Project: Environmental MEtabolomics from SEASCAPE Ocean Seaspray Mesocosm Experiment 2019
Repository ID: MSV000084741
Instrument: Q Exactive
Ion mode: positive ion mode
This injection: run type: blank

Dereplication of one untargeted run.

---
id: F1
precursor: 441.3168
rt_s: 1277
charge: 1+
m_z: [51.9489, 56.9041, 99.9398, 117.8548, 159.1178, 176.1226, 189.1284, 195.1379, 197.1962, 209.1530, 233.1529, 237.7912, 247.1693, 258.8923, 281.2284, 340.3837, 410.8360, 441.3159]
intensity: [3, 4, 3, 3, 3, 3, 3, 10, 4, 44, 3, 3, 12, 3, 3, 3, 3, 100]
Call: Not annotated.

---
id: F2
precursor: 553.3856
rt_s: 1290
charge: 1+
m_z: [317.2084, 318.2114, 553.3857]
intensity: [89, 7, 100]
label: ["C18H30NaO3+", null, "precursor"]
Call: The ion is C33H54NaO5+. This ion alone may not settle the call.

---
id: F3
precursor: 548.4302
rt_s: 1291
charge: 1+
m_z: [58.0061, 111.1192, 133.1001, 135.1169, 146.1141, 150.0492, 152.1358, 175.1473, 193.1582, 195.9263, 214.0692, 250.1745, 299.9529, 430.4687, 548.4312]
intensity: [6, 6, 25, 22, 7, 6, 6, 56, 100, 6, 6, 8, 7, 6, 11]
label: [null, null, "C10H13+", "C10H15+", null, null, null, "C13H19+", "C13H21O+", null, null, null, null, null, "precursor"]
Call: The ion is C33H58NO5+.

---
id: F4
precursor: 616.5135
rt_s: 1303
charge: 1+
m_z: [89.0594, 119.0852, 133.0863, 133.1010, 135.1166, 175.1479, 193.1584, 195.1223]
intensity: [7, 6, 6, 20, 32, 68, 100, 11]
label: [null, "C9H11+", null, "C10H13+", "C10H15+", "C13H19+", "C13H21O+", "C8H19O5+"]
Call: The ion is best explained as C35H70NO7+.

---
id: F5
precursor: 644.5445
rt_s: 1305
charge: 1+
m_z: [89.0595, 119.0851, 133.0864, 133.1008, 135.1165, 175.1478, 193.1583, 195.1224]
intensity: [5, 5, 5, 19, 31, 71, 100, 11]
label: [null, "C9H11+", null, "C10H13+", "C10H15+", "C13H19+", "C13H21O+", "C8H19O5+"]
Call: Level 4: C37H74NO7+.

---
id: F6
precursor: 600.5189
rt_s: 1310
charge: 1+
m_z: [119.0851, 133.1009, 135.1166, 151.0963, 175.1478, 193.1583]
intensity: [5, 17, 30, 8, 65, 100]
label: ["C9H11+", "C10H13+", "C10H15+", "C6H15O4+", "C13H19+", "C13H21O+"]
Call: Level 4: C35H66O6 | [M+NH4]+.

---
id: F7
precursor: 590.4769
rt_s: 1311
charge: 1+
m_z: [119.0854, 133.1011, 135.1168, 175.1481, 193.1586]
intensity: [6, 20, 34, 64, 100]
label: ["C9H11+", "C10H13+", "C10H15+", "C13H19+", "C13H21O+"]
Call: Formula C36H60O5 ([M+NH4]+), rings plus double bonds: 7. No structure assigned.

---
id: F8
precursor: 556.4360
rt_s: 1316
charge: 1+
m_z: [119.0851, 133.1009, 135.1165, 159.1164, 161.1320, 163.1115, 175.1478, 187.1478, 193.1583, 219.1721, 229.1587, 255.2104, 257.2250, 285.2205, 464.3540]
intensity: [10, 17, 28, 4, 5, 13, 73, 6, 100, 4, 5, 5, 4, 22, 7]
label: ["C9H11+", "C10H13+", "C10H15+", "C12H15+", "C12H17+", "C11H15O+", "C13H19+", "C14H19+", "C13H21O+", null, "C16H21O+", "C19H27+", "C19H29+", "C20H29O+", null]
Call: The ion is C35H58NO4+.

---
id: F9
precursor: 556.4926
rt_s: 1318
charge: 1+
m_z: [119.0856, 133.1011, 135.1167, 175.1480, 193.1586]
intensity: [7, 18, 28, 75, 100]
label: ["C9H11+", "C10H13+", "C10H15+", "C13H19+", "C13H21O+"]
Call: Ion C33H66NO5+; neutral C33H62O5, RDBE 3; structure open.

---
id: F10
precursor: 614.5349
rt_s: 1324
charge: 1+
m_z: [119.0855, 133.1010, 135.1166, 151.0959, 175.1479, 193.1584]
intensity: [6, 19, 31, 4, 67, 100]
label: ["C9H11+", "C10H13+", "C10H15+", "C6H15O4+", "C13H19+", "C13H21O+"]
Call: Best ion formula, uncertain: C36H72NO6+.

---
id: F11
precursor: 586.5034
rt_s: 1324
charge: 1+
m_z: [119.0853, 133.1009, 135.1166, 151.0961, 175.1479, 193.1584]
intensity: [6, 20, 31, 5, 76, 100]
label: ["C9H11+", "C10H13+", "C10H15+", "C6H15O4+", "C13H19+", "C13H21O+"]
Call: Best ion formula, uncertain: C34H68NO6+.

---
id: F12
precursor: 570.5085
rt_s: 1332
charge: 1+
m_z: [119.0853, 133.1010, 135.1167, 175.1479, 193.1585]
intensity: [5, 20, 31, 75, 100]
label: ["C9H11+", "C10H13+", "C10H15+", "C13H19+", "C13H21O+"]
Call: Level 4: C34H64O5 | [M+NH4]+.

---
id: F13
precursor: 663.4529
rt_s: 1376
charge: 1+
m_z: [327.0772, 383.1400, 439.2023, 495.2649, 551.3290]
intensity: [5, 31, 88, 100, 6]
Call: Unknown.

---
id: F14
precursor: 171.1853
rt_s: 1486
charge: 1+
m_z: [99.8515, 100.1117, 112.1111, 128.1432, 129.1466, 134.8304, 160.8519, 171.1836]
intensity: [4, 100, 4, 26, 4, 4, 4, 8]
label: [null, "C6H14N+ (loss of C4H9N)", "C7H14N+ (loss of C3H9N)", "C8H18N+ (loss of C2H5N)", null, null, null, "precursor"]
Call: C10H23N2+; most likely C10H22N2 as [M+H]+. No structure assigned.
